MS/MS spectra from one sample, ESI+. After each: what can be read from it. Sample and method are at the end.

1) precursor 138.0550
138.055[100] (precursor)
94.066[39] (C6H8N+ (CO2 lost))
92.050[26] (C6H6N+ (CH2O2 lost))
110.060[16] (C6H8NO+ (CO lost))
93.058[11] (C6H7N+•)
78.035[6]
96.045[6] (C5H6NO+ (C2H2O lost))
125.047[5] (C6H7NO2+•)
79.043[4]
136.039[3]
95.069[3]
65.041[2]
80.050[2] (C5H6N+ (C2H2O2 lost))
120.044[1]
Interpretation: The ion is C7H8NO2+. Likely class: Pyridines and derivatives. (p = 1.00). Eluted at 0.2 min.

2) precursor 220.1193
148.062[100] (C6H6N5+ (C4H8O lost))
220.119[90] (precursor)
160.062[86] (C7H6N5+ (C3H8O lost))
136.062[33] (C5H6N5+ (C5H8O lost))
202.109[23] (C10H12N5+ (H2O lost))
119.035[12] (C5H3N4+ (C5H11NO lost))
176.093[11] (C8H10N5+ (C2H4O lost))
186.078[8] (C9H8N5+ (CH6O lost))
149.065[6]
161.064[5]
187.085[5]
121.052[4]
185.083[3]
135.067[3]
Interpretation: The ion is C10H14N5O+. Likely class: Imidazopyrimidines. (p = 1.00). Eluted at 0.3 min.

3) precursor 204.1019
204.102[100] (precursor)
107.073[41] (C7H9N+•)
158.097[31] (C11H12N+ (CH2O2 lost))
144.081[26] (C10H10N+ (C2H4O2 lost))
186.091[13] (C12H12NO+ (H2O lost))
187.098[10]
108.044[7] (C6H6NO+ (C6H8O lost))
159.102[7]
134.061[7]
125.047[6] (C6H7NO2+•)
178.086[6] (C10H12NO2+ (C2H2 lost))
202.085[6]
132.080[5]
145.082[4]
Interpretation: The ion is C12H14NO2+. (p = 0.99). Eluted at 0.4 min.
Ranked candidates for C12H13NO2 [M+H]+: Cc1ccc(Cc2ccc(CO)o2)cn1 (in silico) 0.11; not listed 0.89

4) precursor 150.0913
150.091[100] (precursor)
109.052[28] (C6H7NO+•)
108.045[24] (C6H6NO+ (C3H6 lost))
120.043[14]
134.060[9] (C8H8NO+ (CH4 lost))
80.050[9] (C5H6N+ (C4H6O lost))
126.054[8]
93.059[7]
104.051[6]
122.060[6] (C7H8NO+ (C2H4 lost))
81.035[5]
135.066[4]
106.065[4] (C7H8N+ (C2H4O lost))
110.061[3] (C6H8NO+ (C3H4 lost))
Interpretation: The ion is C9H12NO+. (p = 0.99). Eluted at 0.4 min.

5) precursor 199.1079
135.092[100] (C8H11N2+ (CH2O2 + H2O lost))
121.076[87] (C7H9N2+ (C2H6O3 lost))
109.077[80] (C6H9N2+ (C3H6O3 lost))
133.076[75] (C8H9N2+ (CH6O3 lost))
163.087[50] (C9H11N2O+ (2 H2O lost))
108.068[45] (C6H8N2+•)
125.071[25] (C6H9N2O+ (C3H6O2 lost))
137.071[24] (C7H9N2O+ (C2H6O2 lost))
145.077[22] (C9H9N2+ (3 H2O lost))
107.061[13] (C6H7N2+ (C3H8O3 lost))
151.086[13] (C8H11N2O+ (CH4O2 lost))
134.082[12]
181.098[11] (C9H13N2O2+ (H2O lost))
120.069[10] (C7H8N2+•)
Interpretation: C9H15N2O3+; most likely C9H14N2O3 as [M+H]+. No structure assigned. Likely class: Diazines. (p = 1.00). Eluted at 0.4 min.
Ranked candidates for C9H14N2O3 [M+H]+: 2-Methyl-3-(2',3',4'-trihydroxybutyl)pyrazine, Cc1nccnc1CC(O)C(O)CO 0.36; 4-(6-methylpyrazin-2-yl)butane-1,2,3-triol, Cc1cncc(CC(O)C(O)CO)n1 0.17; not listed 0.47

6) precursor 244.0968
123.045[100] (C7H7O2+ (C7H7NO lost))
244.097[88] (precursor)
108.045[81] (C6H6NO+ (C8H8O2 lost))
122.061[20] (C7H8NO+ (C7H6O2 lost))
109.051[7]
126.055[6] (C6H8NO2+ (C8H6O lost))
124.047[5]
134.060[4]
105.035[4]
137.059[2]
80.049[2]
226.086[2]
215.057[2]
106.066[2]
Interpretation: C14H14NO3+; most likely C14H13NO3 as [M+H]+. No structure assigned. (p = 0.82). Eluted at 0.6 min.

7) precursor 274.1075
274.107[100] (precursor)
259.084[88] (C14H13NO4+•)
244.060[23]
260.085[10]
216.066[10] (C12H10NO3+ (C3H6O lost))
258.077[7] (C14H12NO4+ (CH4 lost))
226.049[6]
214.084[4]
241.073[4]
213.076[3]
198.053[3]
242.080[2]
245.069[2]
230.080[2]
Interpretation: C15H16NO4+; most likely C15H15NO4 as [M+H]+. No structure assigned. (p = 0.97). Eluted at 0.6 min.

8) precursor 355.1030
163.039[100]
135.044[19] (C8H7O2+)
145.029[12] (C9H5O2+)
164.042[9]
117.034[5] (C8H5O+)
89.039[2] (C7H5+)
146.033[2]
136.047[1]
178.072[1]
139.040[1]
181.050[1]
Interpretation: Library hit: Chlorogenic Acid; C16H18O9; [M+H]+; Oc1ccc(C=CC(=O)OC2CC(O)(C(=O)O)CC(O)C2O)cc1O. Alternative with the same formula: Cryptochlorogenic acid (O=C(C=Cc1ccc(O)c(O)c1)OC1C(O)CC(O)(C(=O)O)CC1O). Belongs to Organooxygen compounds. Eluted at 0.6 min.

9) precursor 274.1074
274.107[100] (precursor)
259.084[85] (C14H13NO4+•)
244.061[16] (C13H10NO4+ (C2H6 lost))
216.065[10]
260.086[8]
226.050[5] (C13H8NO3+ (C2H8O lost))
258.076[5] (C14H12NO4+ (CH4 lost))
241.072[3]
213.078[3]
245.066[3]
230.082[3]
214.087[2]
198.055[2]
256.098[2]
Interpretation: C15H16NO4+; most likely C15H15NO4 as [M+H]+. No structure assigned. (p = 0.99). Eluted at 0.6 min.

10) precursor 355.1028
163.039[100]
135.044[17] (C8H7O2+)
145.028[15] (C9H5O2+)
164.042[8]
117.034[6] (C8H5O+)
178.072[4]
136.049[2]
181.050[2]
224.078[2]
146.032[1]
89.039[1] (C7H5+)
139.039[1]
Interpretation: [M+H]+ of Chlorogenic Acid (C16H18O9); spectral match. O=C(C=Cc1ccc(O)c(O)c1)OC1CC(O)(C(=O)O)CC(O)C1O The isomer Cryptochlorogenic acid (O=C(C=Cc1ccc(O)c(O)c1)OC1C(O)CC(O)(C(=O)O)CC1O) fits about as well. Eluted at 0.6 min.

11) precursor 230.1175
215.094[100] (C13H13NO2+•)
230.117[52] (precursor)
200.071[37] (C12H10NO2+ (C2H6 lost))
216.097[12]
172.075[6] (C11H10NO+ (C3H6O lost))
201.074[4]
214.086[3]
154.065[2]
182.059[2]
144.082[2]
183.068[1]
Interpretation: C14H16NO2+; most likely C14H15NO2 as [M+H]+. No structure assigned. (p = 0.98). Eluted at 0.6 min.

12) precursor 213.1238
123.092[100] (C7H11N2+ (C3H6O3 lost))
135.092[92] (C8H11N2+ (C2H6O3 lost))
149.108[83] (C9H13N2+ (CH2O2 + H2O lost))
122.084[51] (C7H10N2+•)
147.091[38] (C9H11N2+ (CH6O3 lost))
141.025[34]
121.066[31]
177.103[25] (C10H13N2O+ (2 H2O lost))
213.123[15] (precursor)
151.087[13] (C8H11N2O+ (C2H6O2 lost))
159.090[13]
201.041[12]
195.110[12]
110.083[10]
Interpretation: C10H17N2O3+; most likely C10H16N2O3 as [M+H]+. No structure assigned. Likely class: Diazines. (p = 0.95). Eluted at 0.7 min.
Ranked candidates for C10H16N2O3 [M+H]+: 4-(5,6-dimethylpyrazin-2-yl)butane-1,2,3-triol, Cc1ncc(CC(O)C(O)CO)nc1C 0.13; Cc1cnc(C)c(CC(O)C(O)CO)n1 (in silico) 0.06; Cc1cnc(CC(O)C(O)CO)c(C)n1 (in silico) 0.03; not listed 0.78

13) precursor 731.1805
377.085[100] (C16H18NaO9+)
163.039[26]
378.089[19]
215.053[12] (C7H12NaO6+)
379.098[9]
185.022[6]
164.043[5]
359.072[5]
197.043[4]
145.029[2]
429.070[2]
729.142[1]
135.043[1]
186.025[1]
Interpretation: The ion is C32H36NaO18+. Likely class: Organooxygen compounds. (p = 1.00). Eluted at 0.8 min.

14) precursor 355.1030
163.039[100]
135.044[19] (C8H7O2+)
145.028[15] (C9H5O2+)
164.042[8]
117.033[5] (C8H5O+)
89.040[2]
136.047[2]
146.032[1]
165.048[1]
107.050[1] (C7H7O+)
Interpretation: Chlorogenic Acid, C16H18O9, [M+H]+, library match (level 2). SMILES O=C(C=Cc1ccc(O)c(O)c1)OC1CC(O)(C(=O)O)CC(O)C1O Could also be Cryptochlorogenic acid (O=C(C=Cc1ccc(O)c(O)c1)OC1C(O)CC(O)(C(=O)O)CC1O). Class: Organic oxygen compounds > Organooxygen compounds. Eluted at 0.8 min.

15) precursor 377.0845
163.039[100]
215.052[19] (C7H12NaO6+ (C9H6O3 lost))
377.088[19] (precursor)
135.045[18] (C8H7O2+)
145.032[12]
185.023[9]
374.161[7]
273.034[7]
164.042[6]
375.162[6]
136.048[6]
197.041[5]
Interpretation: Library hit: Chlorogenic Acid; C16H18O9; [M+Na]+; C1(O)(C(=O)O)CC(O)C(O)C(OC(=O)C=Cc2ccc(O)c(O)c2)C1. The spectrum does not separate it from Cryptochlorogenic acid (O=C(C=Cc1ccc(O)c(O)c1)OC1C(O)CC(O)(C(=O)O)CC1O). Co-elutes with scan 13, which gives this ion as a fragment: possibly formed in the source. Eluted at 0.8 min.

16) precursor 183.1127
109.076[100] (C6H9N2+ (C3H6O2 lost))
108.069[86]
132.068[80] (C8H8N2+•)
147.092[70] (C9H11N2+ (2 H2O lost))
121.077[47]
124.050[41]
122.082[33]
145.076[31]
131.061[29] (C8H7N2+ (CH8O2 lost))
165.102[28] (C9H13N2O+ (H2O lost))
133.074[24]
146.084[23] (C9H10N2+•)
107.060[21] (C6H7N2+ (C3H8O2 lost))
123.089[15]
Interpretation: C9H15N2O2+; most likely C9H14N2O2 as [M+H]+. No structure assigned. Likely class: Diazines. (p = 0.97). Eluted at 0.9 min.

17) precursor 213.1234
123.092[100] (C7H11N2+ (C3H6O3 lost))
135.091[96] (C8H11N2+ (C2H6O3 lost))
149.107[90] (C9H13N2+ (CH2O2 + H2O lost))
177.103[62]
147.091[54] (C9H11N2+ (CH6O3 lost))
122.084[42] (C7H10N2+•)
134.084[33] (C8H10N2+•)
201.079[30]
151.087[20] (C8H11N2O+ (C2H6O2 lost))
121.076[18] (C7H9N2+ (C3H8O3 lost))
120.068[17] (C7H8N2+•)
165.102[16] (C9H13N2O+ (CH4O2 lost))
133.076[16] (C8H9N2+ (C2H8O3 lost))
108.068[14] (C6H8N2+•)
Interpretation: C10H17N2O3+; most likely C10H16N2O3 as [M+H]+. No structure assigned. Likely class: Diazines. (p = 0.97). Eluted at 0.9 min.
Ranked candidates for C10H16N2O3 [M+H]+: 4-(5,6-dimethylpyrazin-2-yl)butane-1,2,3-triol, Cc1ncc(CC(O)C(O)CO)nc1C 0.13; Cc1cnc(C)c(CC(O)C(O)CO)n1 (in silico) 0.06; Cc1cnc(CC(O)C(O)CO)c(C)n1 (in silico) 0.03; not listed 0.78

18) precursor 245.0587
142.032[100] (C6H8NOS+ (C3H5NO3 lost))
108.044[37] (C6H6NO+ (C3H7NO3S lost))
114.037[22] (C5H8NS+ (C4H5NO4 lost))
80.050[8] (C5H6N+ (C4H7NO4S lost))
165.101[7]
137.071[7] (C7H9N2O+ (C2H4O3S lost))
163.038[6]
152.095[6]
195.948[6]
149.105[6]
109.053[5]
143.037[5]
136.100[5]
115.038[5]
Interpretation: C9H13N2O4S+; most likely C9H12N2O4S as [M+H]+. No structure assigned. Likely class: Carboxylic acids and derivatives. (p = 0.95). Eluted at 0.9 min.
Ranked candidates for C9H12N2O4S [M+H]+: O=C(O)CNC(=O)C1CSC2CCC(=O)N21 (in silico) 0.10; O=C(O)CNC(=O)C12CCC(=O)N1CCS2 (in silico) 0.05; not listed 0.85

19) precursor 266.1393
207.065[100] (C11H11O4+ (C3H9N lost))
163.039[93]
135.044[15] (C8H7O2+ (C6H13NO2 lost))
145.027[10]
164.043[9]
208.069[6]
117.033[3] (C8H5O+ (C6H15NO3 lost))
136.048[2]
162.054[2]
163.004[1]
110.072[1]
89.040[1]
220.095[1]
209.073[1]
Interpretation: C14H20NO4, [M]+: Caffeoylcholine or an isomer (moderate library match). C[N+](C)(C)CCOC(=O)C=Cc1ccc(O)c(O)c1. Eluted at 0.9 min.

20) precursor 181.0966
133.076[100] (C8H9N2+ (CH4O2 lost))
121.076[46] (C7H9N2+ (C2H4O2 lost))
122.083[18] (C7H10N2+•)
135.091[13] (C8H11N2+ (CH2O2 lost))
124.051[9]
134.080[7]
108.069[4]
163.086[3]
145.075[3]
107.061[3]
123.088[2]
132.069[2]
109.076[2]
125.069[2]
Interpretation: The ion is C9H13N2O2+. (p = 1.00). Eluted at 1.0 min.

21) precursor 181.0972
133.076[100] (C8H9N2+ (CH4O2 lost))
121.076[64] (C7H9N2+ (C2H4O2 lost))
122.083[28] (C7H10N2+•)
135.091[14] (C8H11N2+ (CH2O2 lost))
134.080[8]
109.077[4] (C6H9N2+ (C3H4O2 lost))
145.075[4]
108.069[3]
107.060[3]
163.087[3]
149.071[3]
123.089[2]
150.078[2]
120.067[2]
Interpretation: The ion is C9H13N2O2+. (p = 1.00). Eluted at 1.0 min.

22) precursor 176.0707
108.045[100] (C6H6NO+ (C4H4O lost))
133.052[29] (C8H7NO+•)
148.074[12]
146.061[9] (C9H8NO+ (CH2O lost))
176.071[9] (precursor)
126.054[8] (C6H8NO2+ (C4H2 lost))
80.051[5]
109.045[4]
147.063[4]
134.057[4]
117.059[3]
131.071[3]
Interpretation: C10H10NO2+; most likely C10H9NO2 as [M+H]+. No structure assigned. (p = 0.97). Eluted at 1.1 min.
Ranked candidates for C10H9NO2 [M+H]+: Oc1ccc(Cc2ccco2)nc1 (in silico) 0.17; not listed 0.83

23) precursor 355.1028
163.039[100]
135.044[19] (C8H7O2+)
145.028[15] (C9H5O2+)
164.043[8]
117.033[5] (C8H5O+)
165.054[5]
123.044[4]
146.032[1]
181.048[1]
107.049[1] (C7H7O+)
136.049[1]
89.039[1] (C7H5+)
Interpretation: Neutral formula C16H18O9 ([M+H]+); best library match Chlorogenic Acid, SMILES O=C(C=Cc1ccc(O)c(O)c1)OC1CC(O)(C(=O)O)CC(O)C1O. Ambiguous: Cryptochlorogenic acid (O=C(C=Cc1ccc(O)c(O)c1)OC1C(O)CC(O)(C(=O)O)CC1O) fits too. Class: Organic oxygen compounds > Organooxygen compounds. Eluted at 1.4 min.

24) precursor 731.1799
377.084[100] (C16H18NaO9+)
163.039[26]
378.088[21]
379.100[16] (C16H20NaO9+)
731.179[5] (precursor)
215.055[4] (C9H11O6+)
359.076[3]
374.075[3]
405.069[3]
197.042[3]
585.112[3]
411.062[2]
164.041[2]
395.100[2]
Interpretation: The ion is C32H36NaO18+. Likely class: Organooxygen compounds. (p = 1.00). Eluted at 1.5 min.

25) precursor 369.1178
177.055[100] (C10H9O3+ (C7H12O6 lost))
145.028[50] (C9H5O2+)
163.039[11]
117.033[11] (C8H5O+)
178.058[9]
192.088[9]
149.059[8] (C9H9O2+)
238.094[5]
146.035[4]
111.044[3]
135.045[3]
Interpretation: 3-O-Feruloylquinic acid, COc1cc(C=CC(=O)OC2CC(O)(C(=O)O)CC(O)C2O)ccc1O or a close isomer (C17H20O9, [M+H]+). (p = 0.97). Eluted at 1.7 min.
Ranked candidates for C17H20O9 [M+H]+: 3-O-Feruloylquinic acid, COc1cc(C=CC(=O)OC2CC(O)(C(=O)O)CC(O)C2O)ccc1O 0.38; COc1ccc(C=CC(=O)OC2CC(O)(C(=O)O)CC(O)C2O)cc1O 0.08; 4-Feruloylquinic acid, COc1cc(C=CC(=O)OC2C(O)CC(O)(C(=O)O)CC2O)ccc1O 0.04; not listed 0.50

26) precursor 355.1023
163.039[100]
135.044[23] (C8H7O2+)
145.029[15] (C9H5O2+)
164.042[7]
117.034[6] (C8H5O+)
89.039[3] (C7H5+)
136.047[3]
111.044[2]
107.049[2] (C7H7O+)
165.051[1]
Interpretation: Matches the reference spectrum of Chlorogenic Acid. Formula C16H18O9, ion [M+H]+, structure O=C(C=Cc1ccc(O)c(O)c1)OC1CC(O)(C(=O)O)CC(O)C1O. Ambiguous: Cryptochlorogenic acid (O=C(C=Cc1ccc(O)c(O)c1)OC1C(O)CC(O)(C(=O)O)CC1O) fits too. Eluted at 1.7 min.

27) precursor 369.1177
177.055[100] (C10H9O3+ (C7H12O6 lost))
145.028[55] (C9H5O2+)
149.060[11] (C9H9O2+)
117.034[11] (C8H5O+)
178.058[8]
163.039[7]
146.031[5]
192.084[3]
238.095[3]
195.069[2]
351.106[2]
134.035[1]
89.040[1]
111.047[1]
Interpretation: 3-O-Feruloylquinic acid, COc1cc(C=CC(=O)OC2CC(O)(C(=O)O)CC(O)C2O)ccc1O or a close isomer (C17H20O9, [M+H]+). (p = 0.96). Eluted at 1.8 min.
Ranked candidates for C17H20O9 [M+H]+: 3-O-Feruloylquinic acid, COc1cc(C=CC(=O)OC2CC(O)(C(=O)O)CC(O)C2O)ccc1O 0.38; COc1ccc(C=CC(=O)OC2CC(O)(C(=O)O)CC(O)C2O)cc1O 0.08; 4-Feruloylquinic acid, COc1cc(C=CC(=O)OC2C(O)CC(O)(C(=O)O)CC2O)ccc1O 0.04; not listed 0.50

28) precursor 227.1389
137.107[100] (C8H13N2+ (C3H6O3 lost))
136.099[40] (C8H12N2+•)
149.107[35] (C9H13N2+ (C2H6O3 lost))
163.123[31] (C10H15N2+ (CH2O2 + H2O lost))
148.099[24] (C9H12N2+•)
191.116[21]
161.107[19] (C10H13N2+ (CH6O3 lost))
138.111[16]
134.083[14]
209.130[12]
122.083[11] (C7H10N2+•)
147.093[11] (C9H11N2+ (C2H8O3 lost))
135.092[10] (C8H11N2+ (C3H8O3 lost))
227.140[10] (precursor)
Interpretation: C11H19N2O3+; most likely C11H18N2O3 as [M+H]+. No structure assigned. Likely class: Diazines. (p = 0.99). Eluted at 1.8 min.

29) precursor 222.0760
148.076[100] (C9H10NO+ (C2H2O3 lost))
133.053[77] (C8H7NO+•)
176.071[66] (C10H10NO2+ (CH2O2 lost))
134.060[36] (C8H8NO+ (C3H4O3 lost))
158.062[18]
146.061[11] (C9H8NO+ (C2H4O3 lost))
108.045[9] (C6H6NO+ (C5H6O3 lost))
120.082[9] (C8H10N+ (C3H2O4 lost))
122.059[9]
103.055[8] (C8H7+ (C3H5NO4 lost))
159.073[7]
149.082[7]
135.068[7]
148.039[7] (C8H6NO2+ (C3H6O2 lost))
Interpretation: C11H12NO4+; most likely C11H11NO4 as [M+H]+. No structure assigned. (p = 0.98). Eluted at 1.9 min.
Ranked candidates for C11H11NO4 [M+H]+: 1-(4-hydroxyphenyl)-5-oxopyrrolidine-2-carboxylic acid, O=C(O)C1CCC(=O)N1c1ccc(O)cc1 0.31; O=C(O)C1CCc2ccc(O)cc2NC1=O 0.07; O=C1CCC(C(=O)O)c2cc(O)ccc2N1 0.04; O=C1CCC(C(=O)O)Nc2ccc(O)cc21 (in silico) 0.03; not listed 0.55

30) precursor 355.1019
163.039[100]
135.044[13] (C8H7O2+)
145.029[12] (C9H5O2+)
164.042[9]
123.043[8]
117.035[6]
165.056[5]
220.118[3]
124.048[2]
89.041[2]
111.044[2]
195.087[2]
119.048[1]
137.055[1]
Interpretation: Level 2: Chlorogenic Acid | C16H18O9 | [M+H]+ | O=C(C=Cc1ccc(O)c(O)c1)OC1CC(O)(C(=O)O)CC(O)C1O Ambiguous: Cryptochlorogenic acid (O=C(C=Cc1ccc(O)c(O)c1)OC1C(O)CC(O)(C(=O)O)CC1O) fits too. Eluted at 1.9 min.

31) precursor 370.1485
147.043[100] (C9H7O2+)
208.096[12] (C11H14NO3+ (C6H10O5 lost))
148.046[11]
119.050[5] (C8H7O+)
163.040[5]
145.028[4]
137.061[3]
176.042[2]
Interpretation: C17H24NO8+; most likely C17H23NO8 as [M+H]+. No structure assigned. (p = 0.91). Eluted at 1.9 min.
Ranked candidates for C17H23NO8 [M+H]+: O=C(C=Cc1ccc(O)cc1)NCCOC1OC(CO)C(O)C(O)C1O (in silico) 0.11; O=C(C=Cc1ccc(OC2OC(CO)C(O)C(O)C2O)cc1)NCCO (in silico) 0.08; not listed 0.81

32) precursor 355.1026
163.039[100]
135.044[19] (C8H7O2+)
145.028[15] (C9H5O2+)
164.042[8]
117.033[4] (C8H5O+)
89.039[2] (C7H5+)
195.087[1]
181.049[1]
107.049[1] (C7H7O+)
136.047[1]
146.030[1]
Interpretation: C16H18O9, seen as [M+H]+. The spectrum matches Chlorogenic Acid, O=C(C=Cc1ccc(O)c(O)c1)OC1CC(O)(C(=O)O)CC(O)C1O (MSI level 2). Ambiguous: Cryptochlorogenic acid (O=C(C=Cc1ccc(O)c(O)c1)OC1C(O)CC(O)(C(=O)O)CC1O) fits too. Eluted at 2.0 min.

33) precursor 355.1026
163.039[100]
135.044[16] (C8H7O2+)
145.028[14] (C9H5O2+)
164.042[8]
117.034[5] (C8H5O+)
89.039[1] (C7H5+)
136.048[1]
195.087[1]
Interpretation: Neutral formula C16H18O9 ([M+H]+); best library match Chlorogenic Acid, SMILES O=C(C=Cc1ccc(O)c(O)c1)OC1CC(O)(C(=O)O)CC(O)C1O. Ambiguous: Cryptochlorogenic acid (O=C(C=Cc1ccc(O)c(O)c1)OC1C(O)CC(O)(C(=O)O)CC1O) fits too. Eluted at 2.0 min.

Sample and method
Source given for the study: food metagenome
Mass spectrometer: maXis
Extract: ethanol
Material: coffee
Method: C18 reversed-phase UHPLC, maXis Impact, positive mode
Study: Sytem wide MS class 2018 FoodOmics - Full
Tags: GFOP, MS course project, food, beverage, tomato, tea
